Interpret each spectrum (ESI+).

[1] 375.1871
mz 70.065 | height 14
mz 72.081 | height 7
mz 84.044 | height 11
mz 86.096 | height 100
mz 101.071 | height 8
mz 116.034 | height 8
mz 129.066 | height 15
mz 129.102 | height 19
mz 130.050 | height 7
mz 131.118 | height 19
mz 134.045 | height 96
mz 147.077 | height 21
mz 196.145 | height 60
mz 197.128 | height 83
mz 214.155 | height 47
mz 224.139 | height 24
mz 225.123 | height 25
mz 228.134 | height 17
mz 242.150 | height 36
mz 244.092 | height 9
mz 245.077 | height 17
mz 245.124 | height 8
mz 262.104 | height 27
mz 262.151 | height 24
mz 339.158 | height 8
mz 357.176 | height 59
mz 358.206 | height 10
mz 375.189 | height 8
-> Ion C15H27N4O7+, likely [M+H]+ of C15H26N4O7; structure open. (p = 0.98). Elutes at 6.9 min.
Annotated peaks: 375.189: precursor; 357.176: C15H25N4O6+ loss of H2O; 262.104: C9H16N3O6+ loss of C6H11NO; 245.124: C9H17N4O4+ loss of C6H10O3; 245.077: C9H13N2O6+ loss of C6H14N2O; 244.092: C9H14N3O5+ loss of C6H13NO2; 242.150: C11H20N3O3+ loss of C4H7NO4; 228.134: C10H18N3O3+ loss of C5H9NO4; 225.123: C11H17N2O3+ loss of C4H10N2O4; 224.139: C11H18N3O2+ loss of C4H9NO5; 214.155: C10H20N3O2+ loss of C5H7NO5; 197.128: C10H17N2O2+ loss of C5H10N2O5; 196.145: C10H18N3O+ loss of C5H9NO6; 147.077: C5H11N2O3+; 134.045: C4H8NO4+; 131.118: C6H15N2O+; 130.050: C5H8NO3+; 129.102: C6H13N2O+; 129.066: C5H9N2O2+; 116.034: C4H6NO3+; 101.071: C4H9N2O+; 86.096: C5H12N+; 84.044: C4H6NO+; 72.081: C4H10N+; 70.065: C4H8N+
Ranked candidates for C15H26N4O7 [M+H]+: Gln-Leu-Asp, CC(C)CC(NC(=O)C(N)CCC(N)=O)C(=O)NC(CC(=O)O)C(=O)O: 0.44; Gln-Ile-Asp, CCC(C)C(NC(=O)C(N)CCC(N)=O)C(=O)NC(CC(=O)O)C(=O)O: 0.04; other: 0.52

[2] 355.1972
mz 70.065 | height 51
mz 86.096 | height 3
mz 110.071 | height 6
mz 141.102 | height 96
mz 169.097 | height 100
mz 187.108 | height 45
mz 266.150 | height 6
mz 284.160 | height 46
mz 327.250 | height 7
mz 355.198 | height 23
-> Ion C16H27N4O5+, likely [M+H]+ of C16H26N4O5; structure open. (p = 0.98). Elutes at 6.9 min.
Annotated peaks: 355.198: precursor; 284.160: C13H22N3O4+ loss of C3H5NO; 266.150: C13H20N3O3+ loss of C3H7NO2; 187.108: C8H15N2O3+ loss of C8H12N2O2; 169.097: C8H13N2O2+ loss of C8H14N2O3; 141.102: C7H13N2O+; 110.071: C5H8N3+; 70.065: C4H8N+
Ranked candidates for C16H26N4O5 [M+H]+: CC(N)C(=O)N1CCCC1C(=O)N1CCCC1C(=O)NC(C)C(=O)O (in silico): 0.21; other: 0.79

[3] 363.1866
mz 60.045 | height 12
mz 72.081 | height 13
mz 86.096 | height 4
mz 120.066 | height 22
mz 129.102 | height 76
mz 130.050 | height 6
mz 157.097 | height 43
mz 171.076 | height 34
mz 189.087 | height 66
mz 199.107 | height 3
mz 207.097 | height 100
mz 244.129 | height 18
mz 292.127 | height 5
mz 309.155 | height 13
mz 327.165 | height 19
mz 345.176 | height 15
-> Ion C14H27N4O7+, likely [M+H]+ of C14H26N4O7; structure open. (p = 1.00). Elutes at 6.8 min.
Annotated peaks: 345.176: C14H25N4O6+ loss of H2O; 327.165: C14H23N4O5+ loss of 2 H2O; 309.155: C14H21N4O4+ loss of 3 H2O; 244.129: C10H18N3O4+ loss of C4H9NO3; 207.097: C7H15N2O5+ loss of C7H12N2O2; 189.087: C7H13N2O4+ loss of C7H14N2O3; 171.076: C7H11N2O3+ loss of C7H16N2O4; 157.097: C7H13N2O2+; 130.050: C5H8NO3+; 129.102: C6H13N2O+; 120.066: C4H10NO3+; 72.081: C4H10N+; 60.045: C2H6NO+
Ranked candidates for C14H26N4O7 [M+H]+: CC(C)C(NC(=O)CN)C(=O)NC(CO)C(=O)NC(C(=O)O)C(C)O (in silico): 0.20; other: 0.80

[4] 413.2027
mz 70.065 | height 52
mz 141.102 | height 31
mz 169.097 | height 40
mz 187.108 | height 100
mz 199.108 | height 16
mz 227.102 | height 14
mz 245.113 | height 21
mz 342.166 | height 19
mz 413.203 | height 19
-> Ion C18H29N4O7+, likely [M+H]+ of C18H28N4O7; structure open. Likely class: Polypeptides. (p = 0.96). Elutes at 6.9 min.
Annotated peaks: 413.203: precursor; 342.166: C15H24N3O6+ loss of C3H5NO; 245.113: C10H17N2O5+ loss of C8H12N2O2; 227.102: C10H15N2O4+ loss of C8H14N2O3; 199.108: C9H15N2O3+; 187.108: C8H15N2O3+; 169.097: C8H13N2O2+; 141.102: C7H13N2O+; 70.065: C4H8N+
Ranked candidates for C18H28N4O7 [M+H]+: CC(NC(=O)C1CCCN1C(=O)C(CCC(=O)O)NC(=O)C1CCCN1)C(=O)O (in silico): 0.16; CC(NC(=O)C1CCCN1C(=O)C1CCCN1C(=O)C(N)CCC(=O)O)C(=O)O (in silico): 0.03; other: 0.81

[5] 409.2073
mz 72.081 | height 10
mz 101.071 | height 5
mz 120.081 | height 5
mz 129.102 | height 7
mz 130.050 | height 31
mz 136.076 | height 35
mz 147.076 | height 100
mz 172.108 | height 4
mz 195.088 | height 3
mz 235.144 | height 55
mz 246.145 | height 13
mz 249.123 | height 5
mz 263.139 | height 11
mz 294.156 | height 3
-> Ion C19H29N4O6+, likely [M+H]+ of C19H28N4O6; structure open. (p = 0.97). Elutes at 7.1 min.
Annotated peaks: 263.139: C14H19N2O3+ loss of C5H10N2O3; 249.123: C13H17N2O3+ loss of C6H12N2O3; 246.145: C10H20N3O4+ loss of C9H9NO2; 235.144: C13H19N2O2+ loss of C6H10N2O4; 172.108: C7H14N3O2+; 147.076: C5H11N2O3+; 136.076: C8H10NO+; 130.050: C5H8NO3+; 129.102: C6H13N2O+; 120.081: C8H10N+; 101.071: C4H9N2O+; 72.081: C4H10N+
Ranked candidates for C19H28N4O6 [M+H]+: Tyr-Val-Gln, CC(C)C(NC(=O)C(N)Cc1ccc(O)cc1)C(=O)NC(CCC(N)=O)C(=O)O: 0.45; other: 0.55

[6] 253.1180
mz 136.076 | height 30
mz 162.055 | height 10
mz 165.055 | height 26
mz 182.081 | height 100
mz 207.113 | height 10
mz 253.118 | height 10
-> Ion C12H17N2O4+, likely [M+H]+ of C12H16N2O4; structure open. (p = 0.96). Elutes at 6.9 min.
Annotated peaks: 253.118: precursor; 207.113: C11H15N2O2+ loss of CH2O2; 182.081: C9H12NO3+ loss of C3H5NO; 165.055: C9H9O3+ loss of C3H8N2O; 162.055: C9H8NO2+ loss of C3H9NO2; 136.076: C8H10NO+ loss of C4H7NO3
Ranked candidates for C12H16N2O4 [M+H]+: CC(N)C(=O)NC(Cc1ccc(O)cc1)C(=O)O: 0.50; CNCC(=O)NC(Cc1ccc(O)cc1)C(=O)O: 0.03; other: 0.47

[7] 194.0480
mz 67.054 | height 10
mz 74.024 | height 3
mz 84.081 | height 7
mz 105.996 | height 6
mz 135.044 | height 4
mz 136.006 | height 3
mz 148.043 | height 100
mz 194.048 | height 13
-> Ion C6H12NO4S+, likely [M+H]+ of C6H11NO4S; structure open. (p = 0.89). Elutes at 6.9 min.
Annotated peaks: 194.048: precursor; 148.043: C5H10NO2S+ loss of CH2O2; 105.996: C2H4NO2S+ loss of C4H8O2; 84.081: C5H10N+ loss of CH2O4S; 67.054: C5H7+ loss of CH5NO4S
Ranked candidates for C6H11NO4S [M+H]+: 2-amino-3-prop-2-enylsulfonylpropanoic acid, C=CCS(=O)(=O)CC(N)C(=O)O (in silico): 0.07; 5-methyl-1,1-dioxo-1,4-thiazinane-3-carboxylic acid, CC1CS(=O)(=O)CC(C(=O)O)N1: 0.03; other: 0.90

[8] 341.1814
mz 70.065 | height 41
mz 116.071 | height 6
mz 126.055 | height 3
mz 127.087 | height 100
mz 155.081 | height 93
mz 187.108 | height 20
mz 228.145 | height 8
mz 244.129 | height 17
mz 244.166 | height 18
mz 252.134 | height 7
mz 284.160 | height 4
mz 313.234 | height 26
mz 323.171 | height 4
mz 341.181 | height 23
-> Composition C15H25N4O5+; not identified further. Likely class: Polypeptides. (p = 1.00). Elutes at 6.8 min.
Annotated peaks: 341.181: precursor; 323.171: C15H23N4O4+ loss of H2O; 252.134: C12H18N3O3+ loss of C3H7NO2; 244.166: C11H22N3O3+ loss of C4H3NO2; 244.129: C10H18N3O4+ loss of C5H7NO; 187.108: C8H15N2O3+ loss of C7H10N2O2; 155.081: C7H11N2O2+ loss of C8H14N2O3; 127.087: C6H11N2O+; 116.071: C5H10NO2+; 70.065: C4H8N+

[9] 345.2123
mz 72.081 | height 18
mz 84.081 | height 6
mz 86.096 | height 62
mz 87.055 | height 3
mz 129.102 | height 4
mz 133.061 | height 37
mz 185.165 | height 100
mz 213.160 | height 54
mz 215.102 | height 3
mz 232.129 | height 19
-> Ion C15H29N4O5+, likely [M+H]+ of C15H28N4O5; structure open. (p = 0.97). Elutes at 6.9 min.
Annotated peaks: 232.129: C9H18N3O4+ loss of C6H11NO; 213.160: C11H21N2O2+ loss of C4H8N2O3; 185.165: C10H21N2O+ loss of C5H8N2O4; 133.061: C4H9N2O3+; 129.102: C6H13N2O+; 86.096: C5H12N+; 84.081: C5H10N+; 72.081: C4H10N+
Ranked candidates for C15H28N4O5 [M+H]+: Val-Leu-Asn, CC(C)CC(NC(=O)C(N)C(C)C)C(=O)NC(CC(N)=O)C(=O)O: 0.21; Val-Ile-Asn, CCC(C)C(NC(=O)C(N)C(C)C)C(=O)NC(CC(N)=O)C(=O)O: 0.08; other: 0.71

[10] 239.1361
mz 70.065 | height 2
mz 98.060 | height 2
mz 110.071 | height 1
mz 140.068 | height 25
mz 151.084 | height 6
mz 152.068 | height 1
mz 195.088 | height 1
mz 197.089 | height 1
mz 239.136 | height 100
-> Ion C10H20N2NaO3+, likely [M+Na]+ of C10H20N2O3; structure open. (p = 1.00). Elutes at 7.0 min.
Annotated peaks: 239.136: precursor; 197.089: C7H14N2NaO3+ loss of C3H6; 152.068: C6H11NNaO2+ loss of C4H9NO; 151.084: C6H12N2NaO+ loss of C4H8O2; 140.068: C5H11NNaO2+ loss of C5H9NO; 98.060: C5H8NO+ loss of C5H12NNaO2; 70.065: C4H8N+ loss of C6H12NNaO3
Ranked candidates for C10H20N2O3 [M+Na]+: Valylvaline, CC(C)C(N)C(=O)NC(C(=O)O)C(C)C: 0.15; 3-methyl-2-[[2-(propan-2-ylamino)acetyl]amino]butanoic acid, CC(C)NCC(=O)NC(C(=O)O)C(C)C: 0.11; other: 0.74

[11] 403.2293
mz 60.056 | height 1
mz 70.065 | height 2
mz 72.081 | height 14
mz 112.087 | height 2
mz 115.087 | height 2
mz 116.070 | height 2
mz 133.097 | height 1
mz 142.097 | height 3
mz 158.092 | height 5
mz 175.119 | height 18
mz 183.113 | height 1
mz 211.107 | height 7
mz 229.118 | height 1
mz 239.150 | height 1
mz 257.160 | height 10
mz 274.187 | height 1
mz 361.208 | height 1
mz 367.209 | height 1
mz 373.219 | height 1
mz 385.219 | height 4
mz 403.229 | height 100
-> Ion C16H31N6O6+, likely [M+H]+ of C16H30N6O6; structure open. Likely class: Polypeptides. (p = 0.96). Elutes at 7.0 min.
Annotated peaks: 403.229: precursor; 385.219: C16H29N6O5+ loss of H2O; 373.219: C15H29N6O5+ loss of CH2O; 361.208: C15H29N4O6+ loss of CH2N2; 274.187: C11H24N5O3+ loss of C5H7NO3; 257.160: C11H21N4O3+ loss of C5H10N2O3; 229.118: C10H17N2O4+ loss of C6H14N4O2; 211.107: C10H15N2O3+ loss of C6H16N4O3; 183.113: C9H15N2O2+; 175.119: C6H15N4O2+; 158.092: C6H12N3O2+; 142.097: C6H12N3O+; 116.070: C5H10NO2+; 115.087: C5H11N2O+; 112.087: C5H10N3+; 72.081: C4H10N+; 70.065: C4H8N+

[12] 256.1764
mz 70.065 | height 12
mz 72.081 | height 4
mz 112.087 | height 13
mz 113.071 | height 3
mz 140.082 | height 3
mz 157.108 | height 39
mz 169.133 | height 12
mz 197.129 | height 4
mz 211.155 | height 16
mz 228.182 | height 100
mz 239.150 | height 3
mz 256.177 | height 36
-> Best ion formula, uncertain: C11H22N5O2+. (p = 0.66). Elutes at 7.0 min.
Annotated peaks: 256.177: precursor; 228.182: C10H22N5O+ loss of CO; 211.155: C10H19N4O+ loss of CH3NO; 169.133: C9H17N2O+ loss of C2H5N3O; 157.108: C6H13N4O+ loss of C5H9NO; 112.087: C5H10N3+ loss of C6H12N2O2; 72.081: C4H10N+ loss of C7H12N4O2; 70.065: C4H8N+ loss of C7H14N4O2

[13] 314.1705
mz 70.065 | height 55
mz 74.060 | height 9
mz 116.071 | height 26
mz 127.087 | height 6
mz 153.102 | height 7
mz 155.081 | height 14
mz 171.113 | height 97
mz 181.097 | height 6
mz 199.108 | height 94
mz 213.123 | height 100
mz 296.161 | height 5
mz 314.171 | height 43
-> Composition C14H24N3O5+; not identified further. Likely class: Polypeptides. (p = 1.00). Elutes at 6.9 min.
Annotated peaks: 314.171: precursor; 296.161: C14H22N3O4+ loss of H2O; 213.123: C10H17N2O3+ loss of C4H7NO2; 199.108: C9H15N2O3+ loss of C5H9NO2; 181.097: C9H13N2O2+ loss of C5H11NO3; 171.113: C8H15N2O2+ loss of C6H9NO3; 155.081: C7H11N2O2+ loss of C7H13NO3; 153.102: C8H13N2O+ loss of C6H11NO4; 127.087: C6H11N2O+ loss of C8H13NO4; 116.071: C5H10NO2+ loss of C9H14N2O3; 74.060: C3H8NO+; 70.065: C4H8N+

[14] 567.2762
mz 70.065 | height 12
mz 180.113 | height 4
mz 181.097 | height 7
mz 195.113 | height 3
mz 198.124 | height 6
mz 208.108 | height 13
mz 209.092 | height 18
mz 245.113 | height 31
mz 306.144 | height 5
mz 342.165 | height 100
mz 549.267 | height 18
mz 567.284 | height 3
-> Ion C25H39N6O9+, likely [M+H]+ of C25H38N6O9; structure open. (p = 0.99). Elutes at 7.1 min.
Annotated peaks: 549.267: C25H37N6O8+ loss of H2O; 342.165: C15H24N3O6+; 306.144: C15H20N3O4+; 245.113: C10H17N2O5+; 209.092: C10H13N2O3+; 208.108: C10H14N3O2+; 198.124: C9H16N3O2+; 181.097: C9H13N2O2+; 180.113: C9H14N3O+; 70.065: C4H8N+
Ranked candidates for C25H38N6O9 [M+H]+: NC(=O)CCC(N)C(=O)N1CCCC1C(=O)N1CCCC1C(=O)N1CCCC1C(=O)NC(CCC(=O)O)C(=O)O (in silico): 0.20; other: 0.80

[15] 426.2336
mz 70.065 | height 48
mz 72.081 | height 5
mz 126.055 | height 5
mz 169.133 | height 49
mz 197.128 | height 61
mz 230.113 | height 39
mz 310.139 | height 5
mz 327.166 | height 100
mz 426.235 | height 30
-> Ion C19H32N5O6+, likely [M+H]+ of C19H31N5O6; structure open. Likely class: Peptidomimetics. (p = 0.92). Elutes at 6.9 min.
Annotated peaks: 426.235: precursor; 327.166: C14H23N4O5+ loss of C5H9NO; 310.139: C14H20N3O5+ loss of C5H12N2O; 230.113: C9H16N3O4+ loss of C10H16N2O2; 197.128: C10H17N2O2+; 169.133: C9H17N2O+; 126.055: C6H8NO2+; 72.081: C4H10N+; 70.065: C4H8N+
Ranked candidates for C19H31N5O6 [M+H]+: CC(C)C(N)C(=O)N1CCCC1C(=O)N1CCCC1C(=O)NC(CC(N)=O)C(=O)O (in silico): 0.16; other: 0.84

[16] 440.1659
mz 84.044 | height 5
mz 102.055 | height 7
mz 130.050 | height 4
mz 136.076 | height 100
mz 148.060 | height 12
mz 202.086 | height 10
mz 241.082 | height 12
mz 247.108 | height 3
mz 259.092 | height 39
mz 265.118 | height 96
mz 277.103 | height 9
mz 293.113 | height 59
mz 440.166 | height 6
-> Ion C19H26N3O9+, likely [M+H]+ of C19H25N3O9; structure open. (p = 0.97). Elutes at 7.0 min.
Annotated peaks: 440.166: precursor; 293.113: C14H17N2O5+ loss of C5H9NO4; 277.103: C10H17N2O7+ loss of C9H9NO2; 265.118: C13H17N2O4+ loss of C6H9NO5; 259.092: C10H15N2O6+ loss of C9H11NO3; 241.082: C10H13N2O5+ loss of C9H13NO4; 202.086: C12H12NO2+; 148.060: C5H10NO4+; 136.076: C8H10NO+; 130.050: C5H8NO3+; 102.055: C4H8NO2+; 84.044: C4H6NO+
Ranked candidates for C19H25N3O9 [M+H]+: Tyr-Glu-Glu, NC(Cc1ccc(O)cc1)C(=O)NC(CCC(=O)O)C(=O)NC(CCC(=O)O)C(=O)O: 0.46; other: 0.54

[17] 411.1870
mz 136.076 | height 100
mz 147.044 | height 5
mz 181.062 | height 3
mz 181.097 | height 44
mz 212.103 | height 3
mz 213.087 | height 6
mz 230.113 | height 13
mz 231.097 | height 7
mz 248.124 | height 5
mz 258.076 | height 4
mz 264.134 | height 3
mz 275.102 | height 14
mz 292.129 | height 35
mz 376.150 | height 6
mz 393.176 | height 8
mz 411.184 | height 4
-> Ion C18H27N4O7+, likely [M+H]+ of C18H26N4O7; structure open. (p = 1.00). Elutes at 7.0 min.
Annotated peaks: 411.184: precursor; 393.176: C18H25N4O6+ loss of H2O; 376.150: C18H22N3O6+ loss of H2O + NH3; 292.129: C14H18N3O4+ loss of C4H9NO3; 275.102: C14H15N2O4+ loss of C4H12N2O3; 248.124: C9H18N3O5+ loss of C9H9NO2; 231.097: C9H15N2O5+ loss of C9H12N2O2; 230.113: C9H16N3O4+ loss of C9H11NO3; 213.087: C9H13N2O4+ loss of C9H14N2O3; 181.097: C9H13N2O2+; 147.044: C9H7O2+; 136.076: C8H10NO+
Ranked candidates for C18H26N4O7 [M+H]+: Tyr-Gln-Thr, CC(O)C(NC(=O)C(CCC(N)=O)NC(=O)C(N)Cc1ccc(O)cc1)C(=O)O: 0.44; other: 0.56

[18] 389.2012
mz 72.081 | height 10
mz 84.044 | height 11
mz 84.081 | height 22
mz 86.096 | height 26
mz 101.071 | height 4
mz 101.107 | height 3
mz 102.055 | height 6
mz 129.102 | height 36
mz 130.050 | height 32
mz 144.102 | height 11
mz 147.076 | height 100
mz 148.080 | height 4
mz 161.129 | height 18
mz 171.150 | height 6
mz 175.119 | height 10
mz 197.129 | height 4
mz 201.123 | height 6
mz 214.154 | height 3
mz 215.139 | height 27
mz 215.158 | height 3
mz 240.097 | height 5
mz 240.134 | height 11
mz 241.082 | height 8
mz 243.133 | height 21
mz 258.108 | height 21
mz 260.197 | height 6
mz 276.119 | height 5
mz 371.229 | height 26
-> Ion C16H29N4O7+, likely [M+H]+ of C16H28N4O7; structure open. (p = 0.93). Elutes at 6.8 min.
Annotated peaks: 276.119: C10H18N3O6+ loss of C6H11NO; 260.197: C12H26N3O3+ loss of C4H3NO4; 258.108: C10H16N3O5+ loss of C6H13NO2; 243.133: C11H19N2O4+ loss of C5H10N2O3; 241.082: C10H13N2O5+ loss of C6H16N2O2; 240.134: C11H18N3O3+ loss of C5H11NO4; 240.097: C10H14N3O4+ loss of C6H15NO3; 215.139: C10H19N2O3+ loss of C6H10N2O4; 201.123: C9H17N2O3+ loss of C7H12N2O4; 175.119: C6H15N4O2+; 171.150: C9H19N2O+; 161.129: C7H17N2O2+; 147.076: C5H11N2O3+; 144.102: C7H14NO2+; 130.050: C5H8NO3+; 129.102: C6H13N2O+; 102.055: C4H8NO2+; 101.071: C4H9N2O+; 86.096: C5H12N+; 84.081: C5H10N+; 84.044: C4H6NO+; 72.081: C4H10N+
Ranked candidates for C16H28N4O7 [M+H]+: Leu-Glu-Gln, CC(C)CC(N)C(=O)NC(CCC(=O)O)C(=O)NC(CCC(N)=O)C(=O)O: 0.08; Ile-Glu-Gln, CCC(C)C(N)C(=O)NC(CCC(=O)O)C(=O)NC(CCC(N)=O)C(=O)O: 0.06; other: 0.86

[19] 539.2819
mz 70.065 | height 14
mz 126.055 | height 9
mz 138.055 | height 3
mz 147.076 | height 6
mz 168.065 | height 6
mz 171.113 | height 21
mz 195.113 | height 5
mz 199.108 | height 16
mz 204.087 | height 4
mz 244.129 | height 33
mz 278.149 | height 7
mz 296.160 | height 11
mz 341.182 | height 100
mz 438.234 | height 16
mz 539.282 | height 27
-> Ion C24H39N6O8+, likely [M+H]+ of C24H38N6O8; structure open. (p = 1.00). Elutes at 6.9 min.
Annotated peaks: 539.282: precursor; 438.234: C20H32N5O6+ loss of C4H7NO2; 341.182: C15H25N4O5+ loss of C9H14N2O3; 296.160: C14H22N3O4+; 278.149: C14H20N3O3+; 244.129: C10H18N3O4+; 199.108: C9H15N2O3+; 195.113: C10H15N2O2+; 171.113: C8H15N2O2+; 168.065: C8H10NO3+; 147.076: C5H11N2O3+; 126.055: C6H8NO2+; 70.065: C4H8N+
Ranked candidates for C24H38N6O8 [M+H]+: CC(O)C(N)C(=O)N1CCCC1C(=O)N1CCCC1C(=O)N1CCCC1C(=O)NC(CCC(N)=O)C(=O)O (in silico): 0.20; other: 0.80

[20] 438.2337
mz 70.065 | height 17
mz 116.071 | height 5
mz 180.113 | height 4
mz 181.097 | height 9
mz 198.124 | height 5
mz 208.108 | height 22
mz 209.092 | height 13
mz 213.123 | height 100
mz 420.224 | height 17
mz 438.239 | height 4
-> Ion C20H32N5O6+, likely [M+H]+ of C20H31N5O6; structure open. Likely class: Polypeptides. (p = 1.00). Elutes at 7.0 min.
Annotated peaks: 438.239: precursor; 420.224: C20H30N5O5+ loss of H2O; 213.123: C10H17N2O3+; 209.092: C10H13N2O3+; 208.108: C10H14N3O2+; 198.124: C9H16N3O2+; 181.097: C9H13N2O2+; 180.113: C9H14N3O+; 116.071: C5H10NO2+; 70.065: C4H8N+
Ranked candidates for C20H31N5O6 [M+H]+: NC(=O)CCC(N)C(=O)N1CCCC1C(=O)N1CCCC1C(=O)N1CCCC1C(=O)O (in silico): 0.18; other: 0.82

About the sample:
Species: Homo sapiens
Sample metadata: method: LC-MS/MS positive, data-dependent MS2 setting IE0; material: vaginal fluid
Study: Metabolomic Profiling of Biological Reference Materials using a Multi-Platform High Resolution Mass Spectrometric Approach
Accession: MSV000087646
